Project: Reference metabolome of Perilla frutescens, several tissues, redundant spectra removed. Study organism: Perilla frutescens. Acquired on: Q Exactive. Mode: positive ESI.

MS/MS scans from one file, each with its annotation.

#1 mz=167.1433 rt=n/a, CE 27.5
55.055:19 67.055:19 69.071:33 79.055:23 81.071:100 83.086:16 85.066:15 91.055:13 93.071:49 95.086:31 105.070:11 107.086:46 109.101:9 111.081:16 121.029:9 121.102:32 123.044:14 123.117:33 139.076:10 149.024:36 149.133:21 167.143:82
Ion formula C11H19O+; adduct and structure open.
Fragment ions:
55.055: C4H7+
67.055: C5H7+
69.071: C5H9+
79.055: C6H7+
81.071: C6H9+
83.086: C6H11+
85.066: C5H9O+
91.055: C7H7+
93.071: C7H9+
95.086: C7H11+
105.070: C8H9+
107.086: C8H11+
109.101: C8H13+
111.081: C7H11O+
121.102: C9H13+
123.117: C9H15+
149.133: C11H17+
167.143: C11H19O+ precursor

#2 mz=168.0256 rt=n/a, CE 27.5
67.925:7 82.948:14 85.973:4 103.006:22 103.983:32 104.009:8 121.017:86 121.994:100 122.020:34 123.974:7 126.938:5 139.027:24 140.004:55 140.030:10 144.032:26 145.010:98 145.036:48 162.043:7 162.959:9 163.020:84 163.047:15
No annotation.

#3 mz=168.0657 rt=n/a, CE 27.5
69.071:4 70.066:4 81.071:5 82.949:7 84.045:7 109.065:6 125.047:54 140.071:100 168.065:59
C8H10NO3+; most likely C8H9NO3 as [M+H]+. No structure assigned.
Ranked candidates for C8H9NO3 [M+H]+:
0.08 CNC1=CC(=O)C(O)=C(C)C1=O
0.05 2-methoxy-5-(methylamino)cyclohexa-2,5-diene-1,4-dione, CNC1=CC(=O)C(OC)=CC1=O
0.04 4-methoxy-5-(methylamino)cyclohexa-3,5-diene-1,2-dione, CNC1=CC(=O)C(=O)C=C1OC
0.83 none of these
Fragment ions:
69.071: C5H9+
70.066: C4H8N+
81.071: C6H9+
84.045: C4H6NO+
109.065: C7H9O+
125.047: C6H7NO2+•
140.071: C7H10NO2+
168.065: C8H10NO3+ precursor

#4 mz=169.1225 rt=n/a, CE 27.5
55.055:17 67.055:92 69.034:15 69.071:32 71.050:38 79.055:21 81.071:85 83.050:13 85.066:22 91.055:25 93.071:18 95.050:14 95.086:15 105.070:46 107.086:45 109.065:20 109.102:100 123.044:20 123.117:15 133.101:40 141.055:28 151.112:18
Ion formula C10H17O2+; adduct and structure open.
Fragment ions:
55.055: C4H7+
67.055: C5H7+
69.034: C4H5O+
69.071: C5H9+
71.050: C4H7O+
79.055: C6H7+
81.071: C6H9+
83.050: C5H7O+
85.066: C5H9O+
91.055: C7H7+
93.071: C7H9+
95.050: C6H7O+
95.086: C7H11+
105.070: C8H9+
107.086: C8H11+
109.065: C7H9O+
109.102: C8H13+
123.117: C9H15+
133.101: C10H13+
151.112: C10H15O+

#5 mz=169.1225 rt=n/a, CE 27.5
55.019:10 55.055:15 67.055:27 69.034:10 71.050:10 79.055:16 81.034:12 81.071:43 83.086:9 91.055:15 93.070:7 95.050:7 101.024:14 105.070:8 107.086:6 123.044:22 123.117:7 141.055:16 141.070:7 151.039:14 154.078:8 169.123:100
Ion formula C10H17O2+; adduct and structure open.
Fragment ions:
55.019: C3H3O+
55.055: C4H7+
67.055: C5H7+
69.034: C4H5O+
71.050: C4H7O+
79.055: C6H7+
81.034: C5H5O+
81.071: C6H9+
83.086: C6H11+
91.055: C7H7+
93.070: C7H9+
95.050: C6H7O+
105.070: C8H9+
107.086: C8H11+
123.117: C9H15+
169.123: C10H17O2+ precursor

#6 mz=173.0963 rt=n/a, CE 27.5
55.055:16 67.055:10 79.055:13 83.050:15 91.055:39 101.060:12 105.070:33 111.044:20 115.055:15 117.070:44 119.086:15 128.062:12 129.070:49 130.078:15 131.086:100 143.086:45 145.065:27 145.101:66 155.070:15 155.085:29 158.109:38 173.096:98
Ion formula C12H13O+; adduct and structure open.
Fragment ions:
55.055: C4H7+
67.055: C5H7+
79.055: C6H7+
83.050: C5H7O+
91.055: C7H7+
105.070: C8H9+
115.055: C9H7+
117.070: C9H9+
119.086: C9H11+
128.062: C10H8+•
129.070: C10H9+
130.078: C10H10+•
131.086: C10H11+
143.086: C11H11+
145.065: C10H9O+
145.101: C11H13+
155.085: C12H11+
173.096: C12H13O+ precursor

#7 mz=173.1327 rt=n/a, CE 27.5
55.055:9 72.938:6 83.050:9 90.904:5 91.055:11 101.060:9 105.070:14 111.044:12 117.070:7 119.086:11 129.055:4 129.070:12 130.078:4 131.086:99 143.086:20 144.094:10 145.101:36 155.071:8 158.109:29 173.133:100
Ion formula C13H17+; adduct and structure open.
Fragment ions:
55.055: C4H7+
91.055: C7H7+
105.070: C8H9+
117.070: C9H9+
119.086: C9H11+
129.070: C10H9+
131.086: C10H11+
143.086: C11H11+
144.094: C11H12+•
145.101: C11H13+
158.109: C12H14+•
173.133: C13H17+ precursor

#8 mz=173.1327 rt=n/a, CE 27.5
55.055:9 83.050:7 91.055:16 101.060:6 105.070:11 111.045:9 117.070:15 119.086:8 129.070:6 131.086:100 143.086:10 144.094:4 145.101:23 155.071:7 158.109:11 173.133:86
Ion formula C13H17+; adduct and structure open.
Fragment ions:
55.055: C4H7+
91.055: C7H7+
105.070: C8H9+
117.070: C9H9+
119.086: C9H11+
129.070: C10H9+
131.086: C10H11+
143.086: C11H11+
145.101: C11H13+
158.109: C12H14+•
173.133: C13H17+ precursor

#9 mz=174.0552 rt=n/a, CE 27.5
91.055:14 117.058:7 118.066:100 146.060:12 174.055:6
Ion formula C10H8NO2+; adduct and structure open.
Fragment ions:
91.055: C7H7+
118.066: C8H8N+
146.060: C9H8NO+
174.055: C10H8NO2+ precursor

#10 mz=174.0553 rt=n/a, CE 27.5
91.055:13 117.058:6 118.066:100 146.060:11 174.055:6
Ion formula C10H8NO2+; adduct and structure open.
Fragment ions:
91.055: C7H7+
118.066: C8H8N+
146.060: C9H8NO+
174.055: C10H8NO2+ precursor

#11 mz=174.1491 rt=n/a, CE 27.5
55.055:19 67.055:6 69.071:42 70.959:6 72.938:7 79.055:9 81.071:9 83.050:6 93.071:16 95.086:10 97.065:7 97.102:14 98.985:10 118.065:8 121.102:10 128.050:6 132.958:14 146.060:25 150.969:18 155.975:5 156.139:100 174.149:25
C9H20NO2+; most likely C9H19NO2 as [M+H]+. No structure assigned.
Ranked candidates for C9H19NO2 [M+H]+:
0.49 9-aminononanoic acid, NCCCCCCCCC(=O)O
0.51 none of these
Fragment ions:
55.055: C4H7+
67.055: C5H7+
69.071: C5H9+
79.055: C6H7+
81.071: C6H9+
83.050: C5H7O+
93.071: C7H9+
95.086: C7H11+
97.065: C6H9O+
97.102: C7H13+
121.102: C9H13+
156.139: C9H18NO+
174.149: C9H20NO2+ precursor

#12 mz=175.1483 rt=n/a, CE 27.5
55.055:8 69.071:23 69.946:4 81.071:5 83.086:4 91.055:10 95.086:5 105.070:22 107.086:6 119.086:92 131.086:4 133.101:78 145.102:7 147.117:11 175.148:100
Ion formula C13H19+; adduct and structure open.
Ranked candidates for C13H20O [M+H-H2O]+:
0.12 2,5,5-trimethyl-1,3,6,7-tetrahydronaphthalen-2-ol, CC1(O)CC=C2C(=CCCC2(C)C)C1
0.03 CC1=CC2=CC(O)CC(C)(C)C2CC1 (in silico)
0.85 none of these
Fragment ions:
55.055: C4H7+
69.071: C5H9+
81.071: C6H9+
83.086: C6H11+
91.055: C7H7+
95.086: C7H11+
105.070: C8H9+
107.086: C8H11+
119.086: C9H11+
131.086: C10H11+
133.101: C10H13+
145.102: C11H13+
147.117: C11H15+
175.148: C13H19+ precursor

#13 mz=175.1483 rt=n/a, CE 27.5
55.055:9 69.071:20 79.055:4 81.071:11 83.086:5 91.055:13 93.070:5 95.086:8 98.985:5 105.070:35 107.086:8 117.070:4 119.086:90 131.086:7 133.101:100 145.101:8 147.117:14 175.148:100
Ion formula C13H19+; adduct and structure open.
Ranked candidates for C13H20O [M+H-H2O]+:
0.12 2,5,5-trimethyl-1,3,6,7-tetrahydronaphthalen-2-ol, CC1(O)CC=C2C(=CCCC2(C)C)C1
0.03 CC1=CC2=CC(O)CC(C)(C)C2CC1 (in silico)
0.85 none of these
Fragment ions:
55.055: C4H7+
69.071: C5H9+
79.055: C6H7+
81.071: C6H9+
83.086: C6H11+
91.055: C7H7+
93.070: C7H9+
95.086: C7H11+
105.070: C8H9+
107.086: C8H11+
117.070: C9H9+
119.086: C9H11+
131.086: C10H11+
133.101: C10H13+
145.101: C11H13+
147.117: C11H15+
175.148: C13H19+ precursor

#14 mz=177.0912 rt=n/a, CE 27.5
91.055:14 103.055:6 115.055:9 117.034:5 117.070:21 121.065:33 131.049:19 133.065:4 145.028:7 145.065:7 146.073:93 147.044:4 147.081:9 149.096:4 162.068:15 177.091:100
Ion formula C11H13O2+; adduct and structure open.
Fragment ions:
91.055: C7H7+
103.055: C8H7+
115.055: C9H7+
117.034: C8H5O+
117.070: C9H9+
121.065: C8H9O+
131.049: C9H7O+
133.065: C9H9O+
145.065: C10H9O+
146.073: C10H10O+•
147.044: C9H7O2+
147.081: C10H11O+
149.096: C10H13O+
162.068: C10H10O2+•
177.091: C11H13O2+ precursor

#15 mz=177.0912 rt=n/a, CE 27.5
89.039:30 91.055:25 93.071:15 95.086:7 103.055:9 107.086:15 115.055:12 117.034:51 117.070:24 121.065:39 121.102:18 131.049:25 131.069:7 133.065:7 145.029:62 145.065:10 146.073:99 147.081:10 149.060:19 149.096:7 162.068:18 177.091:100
Ion formula C11H13O2+; adduct and structure open.
Fragment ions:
89.039: C7H5+
91.055: C7H7+
93.071: C7H9+
95.086: C7H11+
103.055: C8H7+
107.086: C8H11+
115.055: C9H7+
117.034: C8H5O+
117.070: C9H9+
121.065: C8H9O+
121.102: C9H13+
131.049: C9H7O+
133.065: C9H9O+
145.065: C10H9O+
146.073: C10H10O+•
147.081: C10H11O+
149.060: C9H9O2+
149.096: C10H13O+
162.068: C10H10O2+•
177.091: C11H13O2+ precursor

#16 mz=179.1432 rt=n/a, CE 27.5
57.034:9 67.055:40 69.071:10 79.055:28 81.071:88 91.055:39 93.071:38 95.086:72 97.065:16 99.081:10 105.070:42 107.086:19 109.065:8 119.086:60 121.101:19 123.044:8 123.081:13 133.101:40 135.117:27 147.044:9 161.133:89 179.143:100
Ion formula C12H19O+; adduct and structure open.
Ranked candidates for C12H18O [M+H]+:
0.11 2-(cyclohexen-1-yl)cyclohexan-1-one, O=C1CCCCC1C1=CCCCC1
0.89 none of these
Fragment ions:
57.034: C3H5O+
67.055: C5H7+
69.071: C5H9+
79.055: C6H7+
81.071: C6H9+
91.055: C7H7+
93.071: C7H9+
95.086: C7H11+
97.065: C6H9O+
99.081: C6H11O+
105.070: C8H9+
107.086: C8H11+
109.065: C7H9O+
119.086: C9H11+
121.101: C9H13+
123.081: C8H11O+
133.101: C10H13+
135.117: C10H15+
161.133: C12H17+
179.143: C12H19O+ precursor

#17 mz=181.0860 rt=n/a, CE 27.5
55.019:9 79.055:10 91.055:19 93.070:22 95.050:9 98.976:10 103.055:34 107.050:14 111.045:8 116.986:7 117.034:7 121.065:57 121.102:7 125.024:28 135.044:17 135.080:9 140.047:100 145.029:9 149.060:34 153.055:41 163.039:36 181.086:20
C10H13O3+; most likely C10H12O3 as [M+H]+. No structure assigned. Likely class: Phenols.
Fragment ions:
55.019: C3H3O+
79.055: C6H7+
91.055: C7H7+
93.070: C7H9+
95.050: C6H7O+
103.055: C8H7+
107.050: C7H7O+
111.045: C6H7O2+
117.034: C8H5O+
121.065: C8H9O+
125.024: C6H5O3+
135.044: C8H7O2+
135.080: C9H11O+
140.047: C7H8O3+•
149.060: C9H9O2+
153.055: C8H9O3+
181.086: C10H13O3+ precursor

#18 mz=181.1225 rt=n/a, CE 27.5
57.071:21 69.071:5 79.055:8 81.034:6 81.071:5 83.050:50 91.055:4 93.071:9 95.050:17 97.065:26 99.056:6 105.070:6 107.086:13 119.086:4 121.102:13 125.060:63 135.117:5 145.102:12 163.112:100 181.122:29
C11H17O2+; most likely C11H16O2 as [M+H]+. No structure assigned.
Ranked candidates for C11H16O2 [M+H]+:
0.10 3-methyl-1-(7-oxabicyclo[2.2.1]heptan-2-yl)but-2-en-1-one, CC(C)=CC(=O)C1CC2CCC1O2
0.06 2,2-dimethyl-5,6,7,8-tetrahydro-3H-chromen-4-one, CC1(C)CC(=O)C2=C(CCCC2)O1
0.03 CC(C)=CC(=O)CC1CCCC1=O (in silico)
0.81 none of these
Fragment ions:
57.071: C4H9+
69.071: C5H9+
79.055: C6H7+
81.034: C5H5O+
81.071: C6H9+
83.050: C5H7O+
91.055: C7H7+
93.071: C7H9+
95.050: C6H7O+
97.065: C6H9O+
105.070: C8H9+
107.086: C8H11+
119.086: C9H11+
121.102: C9H13+
125.060: C7H9O2+
135.117: C10H15+
145.102: C11H13+
163.112: C11H15O+
181.122: C11H17O2+ precursor

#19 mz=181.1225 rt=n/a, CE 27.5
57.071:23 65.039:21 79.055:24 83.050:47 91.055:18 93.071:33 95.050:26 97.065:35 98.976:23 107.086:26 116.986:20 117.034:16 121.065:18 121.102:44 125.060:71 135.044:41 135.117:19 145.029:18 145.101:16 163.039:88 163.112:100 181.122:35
Ion formula C11H17O2+; adduct and structure open.
Fragment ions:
57.071: C4H9+
65.039: C5H5+
79.055: C6H7+
83.050: C5H7O+
91.055: C7H7+
93.071: C7H9+
95.050: C6H7O+
97.065: C6H9O+
107.086: C8H11+
121.065: C8H9O+
121.102: C9H13+
125.060: C7H9O2+
135.117: C10H15+
145.101: C11H13+
163.112: C11H15O+
181.122: C11H17O2+ precursor

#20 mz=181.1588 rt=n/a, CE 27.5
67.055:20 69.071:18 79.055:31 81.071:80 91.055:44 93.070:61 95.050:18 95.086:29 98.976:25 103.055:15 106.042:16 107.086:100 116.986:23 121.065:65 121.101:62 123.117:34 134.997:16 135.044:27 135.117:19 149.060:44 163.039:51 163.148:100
Ion formula C12H21O+; adduct and structure open.
Fragment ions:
67.055: C5H7+
69.071: C5H9+
79.055: C6H7+
81.071: C6H9+
91.055: C7H7+
93.070: C7H9+
95.050: C6H7O+
95.086: C7H11+
107.086: C8H11+
121.101: C9H13+
123.117: C9H15+
135.117: C10H15+
163.148: C12H19+
